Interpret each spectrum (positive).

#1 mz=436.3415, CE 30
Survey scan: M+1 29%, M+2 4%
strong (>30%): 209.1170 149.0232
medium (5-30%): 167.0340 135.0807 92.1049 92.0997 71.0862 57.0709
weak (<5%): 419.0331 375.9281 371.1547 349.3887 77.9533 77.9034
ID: The ion is C26H46NO4+. (p = 0.98). Eluted at 2.5 min.
Fragment ions: 57.0709 C4H9+; 71.0862 C5H11+; 135.0807 C9H11O+; 149.0232 C8H5O3+; 167.0340 C8H7O4+; 209.1170 C12H17O3+
Chance of each structure for C26H42O4 [M+NH4]+: bis(3,5,5-trimethylhexyl) benzene-1,4-dicarboxylate, CC(CCOC(=O)c1ccc(C(=O)OCCC(C)CC(C)(C)C)cc1)CC(C)(C)C, p=0.04; bis(2-ethylheptyl) benzene-1,2-dicarboxylate, CCCCCC(CC)COC(=O)c1ccccc1C(=O)OCC(CC)CCCCC, p=0.04; Octyl decyl phthalate, CCCCCCCCCCOC(=O)c1ccccc1C(=O)OCCCCCCCC, p=0.03; other, p=0.89

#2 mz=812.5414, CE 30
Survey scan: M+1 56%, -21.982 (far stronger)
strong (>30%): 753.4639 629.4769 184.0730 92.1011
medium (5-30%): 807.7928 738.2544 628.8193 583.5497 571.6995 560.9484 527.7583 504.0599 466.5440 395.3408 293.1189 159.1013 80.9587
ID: The ion is C42H80NNaO10P+. Class: Glycerophospholipids. This ion alone may not settle the call. (p = 0.92). Eluted at 2.3 min.
Fragment ions: 159.1013 C8H15O3+; 293.1189 C19H17O3+

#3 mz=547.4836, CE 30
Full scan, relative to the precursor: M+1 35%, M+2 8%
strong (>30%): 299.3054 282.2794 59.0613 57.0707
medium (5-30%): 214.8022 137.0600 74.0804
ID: Ion C34H63N2O3+; neutral C34H62N2O3, RDBE 5; structure open. Eluted at 2.4 min.
Fragment ions: 57.0707 C4H9+; 59.0613 C2H7N2+; 137.0600 C8H9O2+; 282.2794 C18H36NO+; 299.3054 C18H39N2O+

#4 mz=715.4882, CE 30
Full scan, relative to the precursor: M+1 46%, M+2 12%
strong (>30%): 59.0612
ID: The ion is C41H67N2O8+. This ion alone may not settle the call. (p = 0.92). Eluted at 2.0 min.
Fragment ions: 59.0612 C2H7N2+

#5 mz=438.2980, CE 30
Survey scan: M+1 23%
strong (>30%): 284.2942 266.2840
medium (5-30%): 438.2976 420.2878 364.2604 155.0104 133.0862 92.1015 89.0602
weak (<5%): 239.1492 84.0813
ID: LPE O-16:1, C21H44NO6P, [M+H]+ (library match). (ether lysophosphatidylethanolamine). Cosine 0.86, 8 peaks. Eluted at 1.9 min.
Fragment ions: 84.0813 C5H10N+; 155.0104 C3H8O5P+; 266.2840 C18H36N+ (loss of C3H9O6P); 420.2878 C21H43NO5P+ (loss of H2O); 438.2976 C21H45NO6P+ (precursor)

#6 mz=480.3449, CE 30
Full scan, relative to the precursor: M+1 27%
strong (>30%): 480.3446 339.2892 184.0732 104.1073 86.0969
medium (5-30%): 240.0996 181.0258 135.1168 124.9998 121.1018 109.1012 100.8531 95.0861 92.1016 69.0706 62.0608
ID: Tentative: LPC O-16:1 (C24H50NO6P, [M+H]+). Belongs to ether lysophosphatidylcholine. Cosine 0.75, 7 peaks. Eluted at 1.8 min.
Fragment ions: 86.0969 C5H12N+; 104.1073 C5H14NO+; 124.9998 C2H6O4P+; 181.0258 C5H10O5P+; 184.0732 C5H15NO4P+; 240.0996 C8H19NO5P+; 339.2892 C21H39O3+ (loss of C3H12NO3P); 480.3446 C24H51NO6P+ (precursor)

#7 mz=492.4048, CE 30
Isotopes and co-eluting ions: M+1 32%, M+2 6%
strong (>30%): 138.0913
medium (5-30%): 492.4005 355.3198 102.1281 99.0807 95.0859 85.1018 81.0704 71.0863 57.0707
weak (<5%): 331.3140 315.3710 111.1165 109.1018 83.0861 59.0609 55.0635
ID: Best ion formula, uncertain: C30H54NO4+. (p = 0.54). Eluted at 2.4 min.
Fragment ions: 57.0707 C4H9+; 71.0863 C5H11+; 81.0704 C6H9+; 85.1018 C6H13+; 95.0859 C7H11+; 99.0807 C6H11O+; 102.1281 C6H16N+; 109.1018 C8H13+; 111.1165 C8H15+; 138.0913 C8H12NO+; 492.4005 C30H54NO4+ (precursor)

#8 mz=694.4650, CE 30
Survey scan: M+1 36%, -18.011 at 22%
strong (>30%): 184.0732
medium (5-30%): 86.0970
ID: Lipid PC 27:1;O2 (C35H69NO10P, [M]+); chains and positions are not fixed. (p = 0.91). Eluted at 1.9 min.
Fragment ions: 86.0970 C5H12N+; 184.0732 C5H15NO4P+

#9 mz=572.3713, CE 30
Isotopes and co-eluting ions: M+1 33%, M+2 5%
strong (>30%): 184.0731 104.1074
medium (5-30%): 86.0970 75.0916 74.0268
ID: Level 3: LPC 22:4 | C30H54NO7P | [M+H]+. Eluted at 1.8 min.
Fragment ions: 86.0970 C5H12N+; 104.1074 C5H14NO+; 184.0731 C5H15NO4P+

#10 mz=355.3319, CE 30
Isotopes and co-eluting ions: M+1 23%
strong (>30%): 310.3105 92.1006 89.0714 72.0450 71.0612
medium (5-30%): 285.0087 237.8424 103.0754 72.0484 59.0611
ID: Likely formula C21H42N2O2 ([M+H]+, ion C21H43N2O2+). (p = 0.77). Eluted at 2.2 min.
Fragment ions: 59.0611 C2H7N2+; 71.0612 C3H7N2+; 72.0450 C3H6NO+; 89.0714 C3H9N2O+; 103.0754 C5H11O2+; 310.3105 C20H40NO+ (loss of CH3NO)

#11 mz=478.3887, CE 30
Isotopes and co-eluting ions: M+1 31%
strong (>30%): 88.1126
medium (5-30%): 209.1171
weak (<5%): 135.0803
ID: The ion is C29H52NO4+. Class: Steroids and steroid derivatives. (p = 0.92). Eluted at 2.4 min.
Fragment ions: 88.1126 C5H14N+; 209.1171 C12H17O3+

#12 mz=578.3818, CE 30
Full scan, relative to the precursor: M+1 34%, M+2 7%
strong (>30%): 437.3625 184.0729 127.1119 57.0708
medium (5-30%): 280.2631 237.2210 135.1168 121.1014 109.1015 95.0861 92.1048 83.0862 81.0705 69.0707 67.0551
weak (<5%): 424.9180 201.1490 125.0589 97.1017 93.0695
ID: The ion is C29H57NO8P+. Class: Glycerophospholipids. (p = 1.00). Eluted at 2.3 min.
Fragment ions: 57.0708 C4H9+; 67.0551 C5H7+; 69.0707 C5H9+; 81.0705 C6H9+; 83.0862 C6H11+; 93.0695 C7H9+; 95.0861 C7H11+; 97.1017 C7H13+; 109.1015 C8H13+; 121.1014 C9H13+; 127.1119 C8H15O+; 135.1168 C10H15+; 184.0729 C9H12O4+•; 201.1490 C11H21O3+; 237.2210 C16H29O+; 280.2631 C18H34NO+; 437.3625 C27H49O4+ (loss of C2H8NO4P)

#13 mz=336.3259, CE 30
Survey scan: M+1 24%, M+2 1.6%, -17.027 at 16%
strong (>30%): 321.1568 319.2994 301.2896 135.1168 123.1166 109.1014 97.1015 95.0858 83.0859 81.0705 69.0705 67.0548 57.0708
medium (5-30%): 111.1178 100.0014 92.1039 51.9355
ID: The ion is C22H42NO+. (p = 0.96). Eluted at 2.1 min.
Fragment ions: 57.0708 C4H9+; 67.0548 C5H7+; 69.0705 C5H9+; 81.0705 C6H9+; 83.0859 C6H11+; 95.0858 C7H11+; 97.1015 C7H13+; 109.1014 C8H13+; 111.1178 C8H15+; 123.1166 C9H15+; 135.1168 C10H15+; 301.2896 C22H37+ (loss of H2O + NH3); 319.2994 C22H39O+ (loss of NH3)

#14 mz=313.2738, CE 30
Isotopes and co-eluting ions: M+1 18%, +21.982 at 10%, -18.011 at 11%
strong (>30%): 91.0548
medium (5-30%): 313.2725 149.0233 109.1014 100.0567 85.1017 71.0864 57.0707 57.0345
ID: The ion is C19H37O3+. (p = 1.00). Eluted at 2.1 min.
Fragment ions: 57.0345 C3H5O+; 57.0707 C4H9+; 71.0864 C5H11+; 85.1017 C6H13+; 91.0548 C7H7+; 109.1014 C8H13+; 313.2725 C19H37O3+ (precursor)

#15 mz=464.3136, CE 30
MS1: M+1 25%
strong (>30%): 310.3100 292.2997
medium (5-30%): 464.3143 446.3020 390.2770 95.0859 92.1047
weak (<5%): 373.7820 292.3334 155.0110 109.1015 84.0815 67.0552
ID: Lipid LPE O-18:2 (C23H46NO6P, [M+H]+); chains and positions are not fixed. (p = 0.94). Eluted at 2.0 min.
Fragment ions: 84.0815 C5H10N+; 95.0859 C7H11+; 155.0110 C3H8O5P+; 292.2997 C20H38N+ (loss of C3H9O6P); 310.3100 C20H40NO+ (loss of C3H7O5P); 390.2770 C20H41NO4P+ (loss of C3H6O2); 464.3143 C23H47NO6P+ (precursor)

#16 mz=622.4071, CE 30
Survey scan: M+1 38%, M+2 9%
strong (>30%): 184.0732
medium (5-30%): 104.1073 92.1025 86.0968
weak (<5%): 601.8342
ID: The ion is C31H61NO9P+. Class: Glycerophospholipids. (p = 0.99). Eluted at 2.0 min.
Fragment ions: 86.0968 C5H12N+; 104.1073 C5H14NO+; 184.0732 C5H15NO4P+

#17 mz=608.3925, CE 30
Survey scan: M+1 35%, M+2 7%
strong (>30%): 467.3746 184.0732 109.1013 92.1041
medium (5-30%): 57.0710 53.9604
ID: The ion is C30H59NO9P+. Class: Glycerophospholipids. (p = 0.92). Eluted at 1.9 min.
Fragment ions: 57.0710 C4H9+; 109.1013 C8H13+; 184.0732 C5H15NO4P+; 467.3746 C28H51O5+ (loss of C2H8NO4P)

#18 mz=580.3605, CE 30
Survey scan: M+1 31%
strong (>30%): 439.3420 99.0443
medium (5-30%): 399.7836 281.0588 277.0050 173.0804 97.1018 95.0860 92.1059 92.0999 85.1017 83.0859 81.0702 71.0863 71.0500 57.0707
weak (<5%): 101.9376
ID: The ion is C28H55NO9P+. Class: Glycerophospholipids. (p = 1.00). Eluted at 2.0 min.
Fragment ions: 57.0707 C4H9+; 71.0500 C4H7O+; 71.0863 C5H11+; 81.0702 C6H9+; 83.0859 C6H11+; 85.1017 C6H13+; 95.0860 C7H11+; 97.1018 C7H13+; 99.0443 C5H7O2+; 173.0804 C8H13O4+; 281.0588 C13H14O5P+; 439.3420 C26H47O5+ (loss of C2H8NO4P)

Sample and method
Sample origin: Homo sapiens
Mass spectrometer: Thermo Q Exactive Orbitrap
Study design: Human CD34+ derived erythroid cells were CRISPR edited to delete GLUT1 (SLC2A1) or given a non-targeting guide, then differentiated into reticulocytes. Metabolomics and lipidomics were run to find metabolic changes from GLUT1 absence.
Sample: extract: MeOH:MeCN:H2O (5:3:2); material: cultured CD34+-derived reticulocytes; method: lipidomics, positive mode
Study: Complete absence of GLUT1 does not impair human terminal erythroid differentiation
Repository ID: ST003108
